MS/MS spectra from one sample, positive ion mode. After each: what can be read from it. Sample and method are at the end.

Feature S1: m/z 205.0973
76.989   4
84.960   5
118.066   9 <C8H8N+>
130.051   6
132.081   6 <C9H10N+>
144.081   11 <C10H10N+>
146.060   77 <C9H8NO+>
159.092   7 <C10H11N2+>
170.061   5 <C11H8NO+>
188.071   100 <C11H10NO2+>
Assignment: C11H12N2O2, seen as [M+H]+. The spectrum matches Tryptophan, NC(Cc1c[nH]c2ccccc12)C(=O)O (MSI level 2). The isomer O=C(O)CNCc1c[nH]c2ccccc12 fits about as well. Belongs to Organoheterocyclic compounds / Indoles and derivatives. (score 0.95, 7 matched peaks). RT 1.0 min.

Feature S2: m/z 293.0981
86.061   7 <C4H8NO+>
88.040   6 <C3H6NO2+>
114.055   6 <C5H8NO2+>
132.066   64 <C5H10NO3+>
160.060   100 <C6H10NO4+ (piece *CCN(CC(=O)O)CC(=O)O)>
247.092   4 <C9H15N2O6+>
293.097   11 <C10H17N2O8+ (precursor)>
Assignment: Level 2: EDTA | C10H16N2O8 | [M+H]+ | C(C(=O)O)N(CCN(CC(=O)O)CC(=O)O)CC(=O)O. (Carboxylic acids and derivatives). RT 2.3 min.

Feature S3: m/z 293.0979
86.060   6 <C4H8NO+>
88.040   5 <C3H6NO2+>
114.055   6 <C5H8NO2+>
132.066   57 <C5H10NO3+>
160.060   100 <C6H10NO4+ (piece *CCN(CC(=O)O)CC(=O)O)>
293.098   10 <C10H17N2O8+ (precursor)>
Assignment: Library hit: EDTA; C10H16N2O8; [M+H]+; O=C(O)CN(CCN(CC(=O)O)CC(=O)O)CC(=O)O. Stereochemistry is not determined. Class: Organic acids and derivatives / Carboxylic acids and derivatives. RT 2.0 min.

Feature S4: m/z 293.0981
86.061   5 <C4H8NO+>
88.040   5 <C3H6NO2+>
114.055   6 <C5H8NO2+>
132.066   74 <C5H10NO3+>
160.060   100 <C6H10NO4+ (piece *CCN(CC(=O)O)CC(=O)O)>
293.100   10 <C10H17N2O8+ (precursor)>
Assignment: [M+H]+, C10H16N2O8, O=C(O)CN(CCN(CC(=O)O)CC(=O)O)CC(=O)O, EDTA [level 2] Isomers are not excluded. Class: Organic acids and derivatives > Carboxylic acids and derivatives. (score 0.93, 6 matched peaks). RT 3.6 min.

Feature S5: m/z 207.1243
83.061   26 <C4H7N2+>
84.045   6 <C4H6NO+>
115.964   68
124.087   27 <C6H10N3+>
125.071   6 <C6H9N2O+>
133.975   20
148.087   40 <C8H10N3+>
156.991   4
165.113   100 <C8H13N4+>
166.097   41 <C8H12N3O+>
184.001   10
207.124   34 <C10H15N4O+ (precursor)>
Assignment: Ion formula C10H15N4O+; adduct and structure open. RT 4.6 min.

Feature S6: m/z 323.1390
57.034   12 <C3H5O+>
93.058   6 <C6H7N+•>
94.065   12 <C6H8N+>
118.066   7 <C8H8N+>
120.044   8 <C7H6NO+>
146.060   36 <C9H8NO+>
174.055   55 <C10H8NO2+>
186.091   11 <C12H12NO+>
202.087   21 <C12H12NO2+>
230.081   13 <C13H12NO3+>
247.087   8 <C16H11N2O+>
323.139   100 <C19H19N2O3+ (precursor)>
Assignment: Ion formula C19H19N2O3+; adduct and structure open. RT 4.3 min.

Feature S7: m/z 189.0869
56.050   19 <C3H6N+>
58.066   10 <C3H8N+>
102.055   100 <C4H8NO2+>
130.074   4
143.081   6 <C6H11N2O2+>
189.087   17 <C7H13N2O4+ (precursor)>
Assignment: Ion formula C7H13N2O4+; adduct and structure open. Class: Carboxylic acids and derivatives. Possibly formed in the source. RT 0.7 min.

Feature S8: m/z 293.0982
86.060   6 <C4H8NO+>
88.040   8 <C3H6NO2+>
114.055   5 <C5H8NO2+>
132.066   62 <C5H10NO3+>
160.060   100 <C6H10NO4+ (piece *CCN(CC(=O)O)CC(=O)O)>
293.098   8 <C10H17N2O8+ (precursor)>
Assignment: Level 2: EDTA | C10H16N2O8 | [M+H]+ | O=C(O)CN(CCN(CC(=O)O)CC(=O)O)CC(=O)O. Class: Organic acids and derivatives > Carboxylic acids and derivatives. RT 4.2 min.

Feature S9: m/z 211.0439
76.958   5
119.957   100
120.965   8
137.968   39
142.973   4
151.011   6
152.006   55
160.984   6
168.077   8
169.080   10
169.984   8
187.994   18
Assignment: No confident match or formula. RT 6.6 min.

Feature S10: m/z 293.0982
86.060   5 <C4H8NO+>
88.040   5 <C3H6NO2+>
114.055   6 <C5H8NO2+>
132.066   63 <C5H10NO3+>
160.060   100 <C6H10NO4+ (piece *CCN(CC(=O)O)CC(=O)O)>
293.098   10 <C10H17N2O8+ (precursor)>
Assignment: Putatively EDTA (C10H16N2O8, [M+H]+): O=C(O)CN(CCN(CC(=O)O)CC(=O)O)CC(=O)O. (Organic acids and derivatives > Carboxylic acids and derivatives). RT 2.6 min.

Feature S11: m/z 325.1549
76.946   6
81.034   9 <C5H5O+>
92.050   15 <C6H6N+>
94.066   12 <C6H8N+>
97.065   6
108.045   11 <C6H6NO+>
120.044   50 <C7H6NO+>
148.039   17 <C8H6NO2+>
160.112   5 <C11H14N+>
162.054   10 <C9H8NO2+>
178.123   7 <C11H16NO+>
190.049   5 <C10H8NO3+>
190.123   12 <C12H16NO+>
204.102   100 <C12H14NO2+>
206.118   10 <C12H16NO2+>
227.082   19 <C13H11N2O2+>
232.096   24 <C13H14NO3+>
269.092   5
307.144   7
307.778   8
325.154   14 <C19H21N2O3+ (precursor)>
Assignment: C19H20N2O3, seen as [M+H]+. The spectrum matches Oxyphenbutazone, CCCCC1C(=O)N(c2ccccc2)N(c2ccc(O)cc2)C1=O (MSI level 2). No standard was run, so an isomer is possible. Compound class: Benzenoids / Phenols. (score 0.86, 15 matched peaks). RT 3.5 min.

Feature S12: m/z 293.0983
86.060   5 <C4H8NO+>
88.040   5 <C3H6NO2+>
114.055   6 <C5H8NO2+>
132.066   69 <C5H10NO3+>
160.060   100 <C6H10NO4+ (piece *CCN(CC(=O)O)CC(=O)O)>
293.101   10 <C10H17N2O8+ (precursor)>
Assignment: Putatively EDTA (C10H16N2O8, [M+H]+): O=C(O)CN(CCN(CC(=O)O)CC(=O)O)CC(=O)O. (Organic acids and derivatives > Carboxylic acids and derivatives). RT 3.4 min.

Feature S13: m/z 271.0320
68.050   5
92.050   12 <C6H6N+ (piece *c1ccc(N)cc1)>
108.045   31 <C6H6NO+>
156.011   100 <C6H6NO2S+ (piece *S(=O)(=O)c1ccc(N)cc1)>
271.032   9 <C9H11N4O2S2+ (precursor)>
Assignment: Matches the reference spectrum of sulfamethizole. Formula C9H10N4O2S2, ion [M+H]+, structure Cc1nnc(NS(=O)(=O)c2ccc(N)cc2)s1. Belongs to Benzenoids > Benzene and substituted derivatives. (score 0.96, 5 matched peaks). RT 2.6 min.

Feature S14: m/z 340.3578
71.086   8 <C5H11+>
76.961   3
85.065   6 <C5H9O+>
95.086   3 <C7H11+>
99.081   15 <C6H11O+>
155.143   45 <C10H19O+>
186.222   4 <C12H28N+>
307.839   5
325.140   2
338.675   2
340.357   100 <C22H46NO+ (precursor)>
Assignment: Ion formula C22H46NO+; adduct and structure open. RT 5.1 min.

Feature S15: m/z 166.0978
115.964   29
116.972   9
124.087   100 <C6H10N3+>
125.071   9 <C6H9N2O+>
133.975   9
142.967   24
166.097   36 <C8H12N3O+ (precursor)>
Assignment: Likely formula C8H11N3O ([M+H]+, ion C8H12N3O+). RT 4.9 min.

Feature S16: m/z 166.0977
84.045   5 <C4H6NO+>
115.964   40
116.972   13
124.087   100 <C6H10N3+>
125.071   9 <C6H9N2O+>
133.975   12
142.967   16
166.097   39 <C8H12N3O+ (precursor)>
Assignment: Likely formula C8H11N3O ([M+H]+, ion C8H12N3O+). RT 5.1 min.

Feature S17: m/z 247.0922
86.060   10 <C4H8NO+>
88.040   6 <C3H6NO2+>
102.055   12 <C4H8NO2+>
114.055   14 <C5H8NO2+>
116.071   6 <C5H10NO2+>
132.066   65 <C5H10NO3+>
160.060   100 <C6H10NO4+>
188.079   7
247.092   13 <C9H15N2O6+ (precursor)>
Assignment: Ion formula C9H15N2O6+; adduct and structure open. Class: Carboxylic acids and derivatives. RT 0.7 min.
Candidates, with the chance of each: 0.17 O=C(O)CN(CO)CCN(CC(=O)O)CC(=O)O as [M+H-H2O]+; 0.06 C=[N+](CCN(CC(=O)O)CC(=O)O)CC(=O)O as [M]+; 0.77 other

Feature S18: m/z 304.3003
58.066   16 <C3H8N+>
87.944   2
91.055   53 <C7H7+>
105.860   2
212.237   28 <C14H30N+>
304.300   100 <C21H38N+ (precursor)>
Assignment: Benzododecinium, CCCCCCCCCCCC[N+](C)(C)Cc1ccccc1 or a close isomer (C21H38N, [M]+). Class: Benzene and substituted derivatives. RT 5.2 min.
Candidates for C21H38N [M]+, with the chance of each: 0.97 Benzododecinium, CCCCCCCCCCCC[N+](C)(C)Cc1ccccc1; 0.03 other

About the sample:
Sample origin: Homo sapiens
MS platform: Q Exactive
Clinical group: rheumatoid arthritis
Time: visit T3
Treatment: anti-inflammatory diet
Extract: methanol-water (1:1)
Material: blood plasma
Method: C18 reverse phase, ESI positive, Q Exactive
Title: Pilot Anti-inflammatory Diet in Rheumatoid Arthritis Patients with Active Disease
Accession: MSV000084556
